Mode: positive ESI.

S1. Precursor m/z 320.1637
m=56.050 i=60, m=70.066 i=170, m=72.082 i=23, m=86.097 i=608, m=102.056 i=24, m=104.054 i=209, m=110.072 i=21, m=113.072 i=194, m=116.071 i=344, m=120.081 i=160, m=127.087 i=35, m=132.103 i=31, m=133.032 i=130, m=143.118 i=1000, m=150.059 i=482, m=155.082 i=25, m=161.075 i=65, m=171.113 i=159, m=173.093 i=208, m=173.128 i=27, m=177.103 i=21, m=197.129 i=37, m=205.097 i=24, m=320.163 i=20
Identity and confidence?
C13H26N3O4S+; most likely C13H25N3O4S as [M+H]+. No structure assigned. Likely class: Carboxylic acids and derivatives. Confidence 0.98. tR 136 s.
Assigned peaks: m/z 56.050 C3H6N+; m/z 70.066 C4H8N+; m/z 86.097 C5H12N+; m/z 104.054 C4H10NS+; m/z 113.072 C5H9N2O+; m/z 116.071 C5H10NO2+; m/z 120.081 C8H10N+; m/z 133.032 C5H9O2S+ (loss of C8H17N3O2); m/z 143.118 C7H15N2O+ (loss of C6H11NO3S); m/z 150.059 C5H12NO2S+ (loss of C8H14N2O2); m/z 161.075 C6H13N2OS+ (loss of C7H13NO3); m/z 171.113 C8H15N2O2+ (loss of C5H11NO2S); m/z 173.093 C7H13N2O3+ (loss of C6H13NOS); m/z 320.163 precursor
Chance of each structure for C13H25N3O4S [M+H]+: Gly-Leu-Met, CSCCC(NC(=O)C(CC(C)C)NC(=O)CN)C(=O)O: 0.21; Gly-Ile-Met, CCC(C)C(NC(=O)CN)C(=O)NC(CCSC)C(=O)O: 0.04; not listed: 0.75

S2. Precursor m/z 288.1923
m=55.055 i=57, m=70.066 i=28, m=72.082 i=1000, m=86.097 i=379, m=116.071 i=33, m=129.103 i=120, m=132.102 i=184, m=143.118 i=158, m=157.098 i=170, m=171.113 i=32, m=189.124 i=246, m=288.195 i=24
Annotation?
C13H26N3O4+; most likely C13H25N3O4 as [M+H]+. No structure assigned. Likely class: Polypeptides. Confidence 1.00. tR 137 s.
Assigned peaks: m/z 55.055 C4H7+; m/z 72.082 C4H10N+; m/z 86.097 C5H12N+; m/z 129.103 C6H13N2O+ (loss of C7H13NO3); m/z 132.102 C6H14NO2+ (loss of C7H12N2O2); m/z 143.118 C7H15N2O+ (loss of C6H11NO3); m/z 157.098 C7H13N2O2+ (loss of C6H13NO2); m/z 189.124 C8H17N2O3+ (loss of C5H9NO); m/z 288.195 precursor
Chance of each structure for C13H25N3O4 [M+H]+: Val-Gly-Ile, CCC(C)C(NC(=O)CNC(=O)C(N)C(C)C)C(=O)O: 0.36; Val-Gly-Leu, CC(C)CC(NC(=O)CNC(=O)C(N)C(C)C)C(=O)O: 0.09; not listed: 0.55

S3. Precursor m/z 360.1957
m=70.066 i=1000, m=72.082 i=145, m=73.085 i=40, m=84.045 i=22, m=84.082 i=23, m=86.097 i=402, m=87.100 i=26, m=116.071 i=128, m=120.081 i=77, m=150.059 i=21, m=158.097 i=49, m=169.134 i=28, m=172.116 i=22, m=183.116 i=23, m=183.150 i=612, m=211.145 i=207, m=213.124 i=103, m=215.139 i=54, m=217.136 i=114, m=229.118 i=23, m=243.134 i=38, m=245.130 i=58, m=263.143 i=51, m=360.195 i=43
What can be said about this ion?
C16H30N3O4S+; most likely C16H29N3O4S as [M+H]+. No structure assigned. Likely class: Carboxylic acids and derivatives. Confidence 0.98. tR 139 s.
Assigned peaks: m/z 70.066 C4H8N+; m/z 72.082 C4H10N+; m/z 86.097 C5H12N+; m/z 116.071 C5H10NO2+; m/z 120.081 C8H10N+; m/z 158.097 C11H12N+; m/z 183.150 C10H19N2O+ (loss of C6H11NO3S); m/z 211.145 C11H19N2O2+ (loss of C5H11NO2S); m/z 213.124 C10H17N2O3+ (loss of C6H13NOS); m/z 215.139 C10H19N2O3+ (loss of C6H11NOS); m/z 245.130 C14H17N2O2+ (loss of C2H13NO2S); m/z 263.143 C11H23N2O3S+ (loss of C5H7NO); m/z 360.195 precursor
Chance of each structure for C16H29N3O4S [M+H]+: Ile-Met-Pro, CCC(C)C(N)C(=O)NC(CCSC)C(=O)N1CCCC1C(=O)O: 0.10; not listed: 0.90

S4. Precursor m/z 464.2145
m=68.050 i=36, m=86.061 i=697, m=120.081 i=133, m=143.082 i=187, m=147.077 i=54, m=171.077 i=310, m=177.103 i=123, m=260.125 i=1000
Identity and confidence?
C21H30N5O7+; most likely C21H29N5O7 as [M+H]+. No structure assigned. Likely class: Carboxylic acids and derivatives. Confidence 0.99. tR 140 s.
Assigned peaks: m/z 86.061 C4H8NO+; m/z 120.081 C8H10N+; m/z 143.082 C6H11N2O2+; m/z 147.077 C5H11N2O3+; m/z 171.077 C7H11N2O3+; m/z 177.103 C10H13N2O+; m/z 260.125 C10H18N3O5+
Chance of each structure for C21H29N5O7 [M+H]+: CC(NC(=O)CNC(=O)C1CC(O)CN1C(=O)C(Cc1ccccc1)NC(=O)CN)C(=O)O (in silico): 0.22; not listed: 0.78

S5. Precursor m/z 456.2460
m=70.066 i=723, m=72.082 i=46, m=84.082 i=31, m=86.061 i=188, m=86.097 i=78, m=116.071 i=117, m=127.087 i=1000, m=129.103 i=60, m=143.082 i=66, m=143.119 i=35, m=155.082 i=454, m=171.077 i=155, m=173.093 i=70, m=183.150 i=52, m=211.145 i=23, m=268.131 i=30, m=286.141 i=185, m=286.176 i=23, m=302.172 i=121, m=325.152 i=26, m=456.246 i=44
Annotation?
C20H34N5O7+; most likely C20H33N5O7 as [M+H]+. No structure assigned. Likely class: Polypeptides. Confidence 0.94. tR 140 s.
Assigned peaks: m/z 70.066 C4H8N+; m/z 72.082 C4H10N+; m/z 86.061 C4H8NO+; m/z 86.097 C5H12N+; m/z 116.071 C5H10NO2+; m/z 127.087 C6H11N2O+; m/z 129.103 C6H13N2O+; m/z 143.082 C6H11N2O2+; m/z 155.082 C7H11N2O2+; m/z 171.077 C7H11N2O3+; m/z 173.093 C7H13N2O3+; m/z 183.150 C10H19N2O+; m/z 286.141 C12H20N3O5+ (loss of C8H14N2O2); m/z 302.172 C13H24N3O5+ (loss of C7H10N2O2); m/z 456.246 precursor
Chance of each structure for C20H33N5O7 [M+H]+: CC(C)CC(NC(=O)CNC(=O)C1CC(O)CN1C(=O)C1CCCN1C(=O)CN)C(=O)O (in silico): 0.09; CCC(C)C(NC(=O)CNC(=O)C1CC(O)CN1C(=O)C1CCCN1C(=O)CN)C(=O)O (in silico): 0.04; not listed: 0.87

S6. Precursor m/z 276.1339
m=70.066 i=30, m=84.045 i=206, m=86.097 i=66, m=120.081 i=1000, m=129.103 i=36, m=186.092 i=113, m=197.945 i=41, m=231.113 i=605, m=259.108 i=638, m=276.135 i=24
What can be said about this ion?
The ion is C14H18N3O3+. Likely class: Carboxylic acids and derivatives. Confidence 1.00. tR 142 s.
Assigned peaks: m/z 84.045 C4H6NO+ (loss of C10H12N2O2); m/z 86.097 C5H12N+ (loss of C9H6N2O3); m/z 120.081 C8H10N+ (loss of C6H8N2O3); m/z 186.092 C12H12NO+ (loss of C2H6N2O2); m/z 231.113 C13H15N2O2+ (loss of CH3NO); m/z 259.108 C14H15N2O3+ (loss of NH3); m/z 276.135 precursor
Chance of each structure for C14H17N3O3 [M+H]+: Cyclo(S-Phe-S-Gln), NC(=O)CCC1NC(=O)C(Cc2ccccc2)NC1=O: 0.30; not listed: 0.70

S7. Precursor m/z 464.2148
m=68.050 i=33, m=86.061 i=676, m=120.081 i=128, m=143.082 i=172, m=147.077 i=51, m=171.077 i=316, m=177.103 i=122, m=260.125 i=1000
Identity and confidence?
C21H30N5O7+; most likely C21H29N5O7 as [M+H]+. No structure assigned. Likely class: Carboxylic acids and derivatives. Confidence 0.99. tR 146 s.
Assigned peaks: m/z 86.061 C4H8NO+; m/z 120.081 C8H10N+; m/z 143.082 C6H11N2O2+; m/z 147.077 C5H11N2O3+; m/z 171.077 C7H11N2O3+; m/z 177.103 C10H13N2O+; m/z 260.125 C10H18N3O5+
Chance of each structure for C21H29N5O7 [M+H]+: CC(NC(=O)CNC(=O)C1CC(O)CN1C(=O)C(Cc1ccccc1)NC(=O)CN)C(=O)O (in silico): 0.22; not listed: 0.78

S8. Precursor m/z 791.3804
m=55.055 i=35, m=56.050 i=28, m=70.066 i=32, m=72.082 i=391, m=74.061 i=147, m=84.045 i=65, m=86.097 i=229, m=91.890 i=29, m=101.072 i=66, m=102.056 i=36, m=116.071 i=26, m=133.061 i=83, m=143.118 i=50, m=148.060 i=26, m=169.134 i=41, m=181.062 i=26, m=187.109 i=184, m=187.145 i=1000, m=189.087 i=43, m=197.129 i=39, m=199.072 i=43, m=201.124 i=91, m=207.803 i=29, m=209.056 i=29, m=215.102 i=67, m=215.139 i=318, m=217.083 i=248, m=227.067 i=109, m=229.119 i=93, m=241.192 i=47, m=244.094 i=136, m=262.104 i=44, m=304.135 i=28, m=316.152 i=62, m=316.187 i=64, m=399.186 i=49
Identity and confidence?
The ion is C32H55N8O15+. Likely class: Carboxylic acids and derivatives. Confidence 0.92. tR 150 s.
Assigned peaks: m/z 72.082 C4H10N+; m/z 74.061 C3H8NO+; m/z 84.045 C4H6NO+; m/z 86.097 C5H12N+; m/z 101.072 C4H9N2O+; m/z 133.061 C4H9N2O3+; m/z 143.118 C7H15N2O+; m/z 169.134 C9H17N2O+; m/z 187.109 C8H15N2O3+; m/z 187.145 C9H19N2O2+; m/z 189.087 C7H13N2O4+; m/z 199.072 C8H11N2O4+; m/z 201.124 C9H17N2O3+; m/z 215.139 C10H19N2O3+; m/z 217.083 C8H13N2O5+; m/z 227.067 C9H11N2O5+; m/z 229.119 C10H17N2O4+; m/z 241.192 C13H25N2O2+; m/z 244.094 C9H14N3O5+; m/z 262.104 C9H16N3O6+; m/z 316.187 C14H26N3O5+

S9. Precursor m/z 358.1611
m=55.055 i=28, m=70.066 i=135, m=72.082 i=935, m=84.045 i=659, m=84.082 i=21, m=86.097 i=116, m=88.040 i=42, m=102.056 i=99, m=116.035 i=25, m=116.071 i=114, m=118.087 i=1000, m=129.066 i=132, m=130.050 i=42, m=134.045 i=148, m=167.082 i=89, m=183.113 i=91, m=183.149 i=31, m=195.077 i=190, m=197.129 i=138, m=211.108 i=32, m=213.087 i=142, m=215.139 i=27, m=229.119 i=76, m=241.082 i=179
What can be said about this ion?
The ion is C15H24N3O7+. Confidence 0.99. tR 151 s.
Assigned peaks: m/z 70.066 C4H8N+; m/z 72.082 C4H10N+; m/z 84.045 C4H6NO+; m/z 86.097 C5H12N+; m/z 88.040 C3H6NO2+; m/z 102.056 C4H8NO2+; m/z 116.071 C5H10NO2+; m/z 118.087 C5H12NO2+; m/z 129.066 C5H9N2O2+; m/z 130.050 C5H8NO3+; m/z 134.045 C4H8NO4+; m/z 167.082 C8H11N2O2+ (loss of C7H13NO5); m/z 183.113 C9H15N2O2+ (loss of C6H9NO5); m/z 195.077 C9H11N2O3+ (loss of C6H13NO4); m/z 197.129 C10H17N2O2+ (loss of C5H7NO5); m/z 213.087 C9H13N2O4+ (loss of C6H11NO3); m/z 229.119 C10H17N2O4+ (loss of C5H7NO3); m/z 241.082 C10H13N2O5+ (loss of C5H11NO2)

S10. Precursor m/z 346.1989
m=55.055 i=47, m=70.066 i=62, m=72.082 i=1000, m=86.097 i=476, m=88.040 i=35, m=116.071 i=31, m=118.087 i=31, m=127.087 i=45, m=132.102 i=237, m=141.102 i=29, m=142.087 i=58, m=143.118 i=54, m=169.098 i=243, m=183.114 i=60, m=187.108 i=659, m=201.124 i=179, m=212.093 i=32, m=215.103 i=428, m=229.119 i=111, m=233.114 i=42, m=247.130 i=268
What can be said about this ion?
C15H28N3O6+; most likely C15H27N3O6 as [M+H]+. No structure assigned. Likely class: Polypeptides. Confidence 1.00. tR 156 s.
Assigned peaks: m/z 55.055 C4H7+; m/z 70.066 C4H8N+; m/z 72.082 C4H10N+; m/z 86.097 C5H12N+; m/z 127.087 C6H11N2O+; m/z 132.102 C6H14NO2+; m/z 142.087 C7H12NO2+; m/z 143.118 C7H15N2O+; m/z 169.098 C8H13N2O2+ (loss of C7H15NO4); m/z 183.114 C9H15N2O2+ (loss of C6H13NO4); m/z 187.108 C8H15N2O3+ (loss of C7H13NO3); m/z 201.124 C9H17N2O3+ (loss of C6H11NO3); m/z 215.103 C9H15N2O4+ (loss of C6H13NO2); m/z 229.119 C10H17N2O4+ (loss of C5H11NO2); m/z 233.114 C9H17N2O5+ (loss of C6H11NO); m/z 247.130 C10H19N2O5+ (loss of C5H9NO)
Chance of each structure for C15H27N3O6 [M+H]+: Val-Asp-Ile, CCC(C)C(NC(=O)C(CC(=O)O)NC(=O)C(N)C(C)C)C(=O)O: 0.09; Val-Asp-Leu, CC(C)CC(NC(=O)C(CC(=O)O)NC(=O)C(N)C(C)C)C(=O)O: 0.07; not listed: 0.84

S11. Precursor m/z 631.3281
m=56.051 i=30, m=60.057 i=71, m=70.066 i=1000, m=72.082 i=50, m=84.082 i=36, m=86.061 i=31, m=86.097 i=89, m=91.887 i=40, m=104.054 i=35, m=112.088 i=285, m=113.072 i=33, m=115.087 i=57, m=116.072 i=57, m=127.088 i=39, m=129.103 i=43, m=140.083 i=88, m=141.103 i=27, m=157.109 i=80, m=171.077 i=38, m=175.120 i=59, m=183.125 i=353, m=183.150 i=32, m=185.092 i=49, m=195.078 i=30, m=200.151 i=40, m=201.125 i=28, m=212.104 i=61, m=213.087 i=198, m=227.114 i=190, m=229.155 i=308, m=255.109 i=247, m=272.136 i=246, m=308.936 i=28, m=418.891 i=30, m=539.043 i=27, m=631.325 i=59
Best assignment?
C26H47N8O8S+; most likely C26H46N8O8S as [M+H]+. No structure assigned. Likely class: Polypeptides. Confidence 0.93. tR 159 s.
Assigned peaks: m/z 70.066 C4H8N+; m/z 72.082 C4H10N+; m/z 86.097 C5H12N+; m/z 112.088 C5H10N3+; m/z 115.087 C5H11N2O+; m/z 116.072 C5H10NO2+; m/z 129.103 C6H13N2O+; m/z 140.083 C6H10N3O+; m/z 157.109 C6H13N4O+; m/z 175.120 C6H15N4O2+; m/z 183.125 C8H15N4O+; m/z 200.151 C8H18N5O+; m/z 212.104 C9H14N3O3+; m/z 229.155 C11H21N2O3+; m/z 272.136 C10H18N5O4+; m/z 631.325 precursor
Chance of each structure for C26H46N8O8S [M+H]+: CSCCC(NC(=O)C(CC(=O)O)NC(=O)C(N)CCCNC(=N)N)C(=O)N1CCCC1C(=O)NC(CC(C)C)C(=O)O (in silico): 0.11; not listed: 0.89

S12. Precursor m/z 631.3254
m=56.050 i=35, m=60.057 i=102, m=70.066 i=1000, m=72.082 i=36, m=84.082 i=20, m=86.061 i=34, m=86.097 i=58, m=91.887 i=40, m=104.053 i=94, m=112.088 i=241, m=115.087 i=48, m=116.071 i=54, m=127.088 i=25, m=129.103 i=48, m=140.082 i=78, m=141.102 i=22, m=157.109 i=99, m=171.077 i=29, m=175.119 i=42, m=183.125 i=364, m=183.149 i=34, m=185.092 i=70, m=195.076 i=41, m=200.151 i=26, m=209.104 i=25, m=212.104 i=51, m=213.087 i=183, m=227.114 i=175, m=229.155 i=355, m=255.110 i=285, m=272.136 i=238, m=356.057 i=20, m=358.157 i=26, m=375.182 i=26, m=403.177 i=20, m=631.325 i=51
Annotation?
The ion is C26H47N8O8S+. Likely class: Polypeptides. Confidence 0.97. tR 160 s.
Assigned peaks: m/z 70.066 C4H8N+; m/z 86.097 C5H12N+; m/z 104.053 C4H10NS+; m/z 112.088 C5H10N3+; m/z 115.087 C5H11N2O+; m/z 116.071 C5H10NO2+; m/z 129.103 C6H13N2O+; m/z 140.082 C6H10N3O+; m/z 157.109 C6H13N4O+; m/z 175.119 C6H15N4O2+; m/z 183.125 C8H15N4O+; m/z 195.076 C9H11N2O3+; m/z 212.104 C9H14N3O3+; m/z 213.087 C9H13N2O4+; m/z 229.155 C11H21N2O3+; m/z 255.110 C10H15N4O4+; m/z 272.136 C10H18N5O4+; m/z 631.325 precursor

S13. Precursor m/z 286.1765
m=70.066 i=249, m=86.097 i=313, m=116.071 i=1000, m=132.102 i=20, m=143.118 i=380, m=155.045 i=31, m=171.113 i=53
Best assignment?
The ion is C13H24N3O4+. Likely class: Carboxylic acids and derivatives. Possibly formed in the source. Confidence 1.00. tR 161 s.
Assigned peaks: m/z 70.066 C4H8N+; m/z 86.097 C5H12N+; m/z 116.071 C5H10NO2+ (loss of C8H14N2O2); m/z 143.118 C7H15N2O+ (loss of C6H9NO3); m/z 171.113 C8H15N2O2+ (loss of C5H9NO2)

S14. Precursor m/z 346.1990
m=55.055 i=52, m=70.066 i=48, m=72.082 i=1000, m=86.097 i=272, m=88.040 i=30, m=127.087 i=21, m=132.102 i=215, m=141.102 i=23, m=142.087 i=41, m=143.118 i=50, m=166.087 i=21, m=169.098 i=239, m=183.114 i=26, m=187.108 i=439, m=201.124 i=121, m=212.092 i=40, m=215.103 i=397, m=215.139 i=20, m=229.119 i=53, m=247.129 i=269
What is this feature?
C15H28N3O6+; most likely C15H27N3O6 as [M+H]+. No structure assigned. Likely class: Polypeptides. Confidence 1.00. tR 161 s.
Assigned peaks: m/z 55.055 C4H7+; m/z 70.066 C4H8N+; m/z 72.082 C4H10N+; m/z 86.097 C5H12N+; m/z 132.102 C6H14NO2+; m/z 142.087 C7H12NO2+; m/z 143.118 C7H15N2O+; m/z 169.098 C8H13N2O2+ (loss of C7H15NO4); m/z 187.108 C8H15N2O3+ (loss of C7H13NO3); m/z 201.124 C9H17N2O3+ (loss of C6H11NO3); m/z 212.092 C10H14NO4+ (loss of C5H14N2O2); m/z 215.103 C9H15N2O4+ (loss of C6H13NO2); m/z 229.119 C10H17N2O4+ (loss of C5H11NO2); m/z 247.129 C10H19N2O5+ (loss of C5H9NO)
Chance of each structure for C15H27N3O6 [M+H]+: Val-Asp-Ile, CCC(C)C(NC(=O)C(CC(=O)O)NC(=O)C(N)C(C)C)C(=O)O: 0.09; Val-Asp-Leu, CC(C)CC(NC(=O)C(CC(=O)O)NC(=O)C(N)C(C)C)C(=O)O: 0.07; not listed: 0.84

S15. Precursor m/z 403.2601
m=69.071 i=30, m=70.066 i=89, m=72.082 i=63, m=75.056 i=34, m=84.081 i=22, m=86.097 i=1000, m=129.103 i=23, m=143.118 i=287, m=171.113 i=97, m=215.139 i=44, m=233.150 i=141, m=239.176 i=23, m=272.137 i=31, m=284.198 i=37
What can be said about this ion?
Ion C23H35N2O4+; neutral C23H34N2O4, RDBE 8; structure open. tR 162 s.
Assigned peaks: m/z 70.066 C4H8N+; m/z 72.082 C4H10N+; m/z 86.097 C5H12N+; m/z 143.118 C7H15N2O+; m/z 171.113 C8H15N2O2+; m/z 215.139 C10H19N2O3+ (loss of C13H16O); m/z 233.150 C10H21N2O4+ (loss of C13H14)

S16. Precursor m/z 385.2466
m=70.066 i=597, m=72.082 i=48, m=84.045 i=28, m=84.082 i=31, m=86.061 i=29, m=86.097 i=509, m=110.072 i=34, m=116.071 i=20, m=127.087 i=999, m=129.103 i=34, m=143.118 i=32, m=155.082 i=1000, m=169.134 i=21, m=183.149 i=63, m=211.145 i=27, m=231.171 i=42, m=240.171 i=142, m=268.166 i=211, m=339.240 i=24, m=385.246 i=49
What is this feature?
C18H33N4O5+; most likely C18H32N4O5 as [M+H]+. No structure assigned. Likely class: Polypeptides. Confidence 1.00. tR 164 s.
Assigned peaks: m/z 70.066 C4H8N+; m/z 72.082 C4H10N+; m/z 86.097 C5H12N+; m/z 127.087 C6H11N2O+; m/z 155.082 C7H11N2O2+; m/z 183.149 C10H19N2O+; m/z 231.171 C11H23N2O3+ (loss of C7H10N2O2); m/z 240.171 C12H22N3O2+ (loss of C6H11NO3); m/z 268.166 C13H22N3O3+ (loss of C5H11NO2); m/z 385.246 precursor
Chance of each structure for C18H32N4O5 [M+H]+: CCC(C)C(NC(=O)C1CCCN1C(=O)CN)C(=O)NC(C(=O)O)C(C)C (in silico): 0.13; CC(C)CC(NC(=O)C1CCCN1C(=O)CN)C(=O)NC(C(=O)O)C(C)C (in silico): 0.03; not listed: 0.84

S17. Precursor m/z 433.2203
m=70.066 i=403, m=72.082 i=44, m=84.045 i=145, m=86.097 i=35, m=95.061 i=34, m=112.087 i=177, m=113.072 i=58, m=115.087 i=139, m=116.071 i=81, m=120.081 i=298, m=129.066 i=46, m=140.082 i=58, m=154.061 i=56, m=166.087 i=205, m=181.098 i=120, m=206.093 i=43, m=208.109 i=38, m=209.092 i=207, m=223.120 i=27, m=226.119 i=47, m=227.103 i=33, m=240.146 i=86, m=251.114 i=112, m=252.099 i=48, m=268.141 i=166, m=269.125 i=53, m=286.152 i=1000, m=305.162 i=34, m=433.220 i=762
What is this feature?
C20H29N6O5+; most likely C20H28N6O5 as [M+H]+. No structure assigned. Likely class: Polypeptides. Confidence 0.96. tR 166 s.
Assigned peaks: m/z 70.066 C4H8N+; m/z 72.082 C4H10N+; m/z 84.045 C4H6NO+; m/z 112.087 C5H10N3+; m/z 113.072 C5H9N2O+; m/z 115.087 C5H11N2O+; m/z 116.071 C5H10NO2+; m/z 120.081 C8H10N+; m/z 129.066 C5H9N2O2+; m/z 140.082 C6H10N3O+; m/z 154.061 C6H8N3O2+; m/z 166.087 C9H12NO2+; m/z 181.098 C9H13N2O2+; m/z 206.093 C10H12N3O2+; m/z 209.092 C10H13N2O3+; m/z 226.119 C10H16N3O3+; m/z 240.146 C10H18N5O2+ (loss of C10H11NO3); m/z 251.114 C11H15N4O3+ (loss of C9H14N2O2); m/z 252.099 C11H14N3O4+ (loss of C9H15N3O); m/z 268.141 C11H18N5O3+ (loss of C9H11NO2); m/z 269.125 C11H17N4O4+ (loss of C9H12N2O); m/z 286.152 C11H20N5O4+ (loss of C9H9NO); m/z 433.220 precursor
Chance of each structure: N=C(N)NCCCC(NC(=O)C1CCC(=O)N1)C(=O)NC(Cc1ccccc1)C(=O)O as [M+H]+ (in silico): 0.14; Glu-Arg-Phe, NC(N)=NCCCC(NC(=O)C(N)CCC(=O)O)C(=O)NC(Cc1ccccc1)C(=O)O as [M+H-H2O]+: 0.04; not listed: 0.82

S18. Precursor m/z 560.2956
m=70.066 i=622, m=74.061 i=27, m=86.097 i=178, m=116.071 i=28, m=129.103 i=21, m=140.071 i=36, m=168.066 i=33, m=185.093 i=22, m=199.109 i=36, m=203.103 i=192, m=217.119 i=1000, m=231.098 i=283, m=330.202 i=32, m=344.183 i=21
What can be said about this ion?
C24H42N5O10+; most likely C24H41N5O10 as [M+H]+. No structure assigned. Likely class: Polypeptides. Confidence 0.99. tR 166 s.
Assigned peaks: m/z 70.066 C4H8N+; m/z 86.097 C5H12N+; m/z 203.103 C8H15N2O4+; m/z 217.119 C9H17N2O4+; m/z 231.098 C9H15N2O5+
Chance of each structure for C24H41N5O10 [M+H]+: CCC(C)C(NC(=O)C(CCC(=O)O)NC(=O)C(N)C(C)O)C(=O)N1CCCC1C(=O)NC(C(=O)O)C(C)O (in silico): 0.20; not listed: 0.80

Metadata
Sample origin: Bacteroides vulgatus
Instrument: Q Exactive
This injection: extract: methanol-water 4:1; strain: ATCC 8482; method: C18 reverse phase, positive ESI, Q Exactive; time: 24 h; treatment: chemical mixture added
Study: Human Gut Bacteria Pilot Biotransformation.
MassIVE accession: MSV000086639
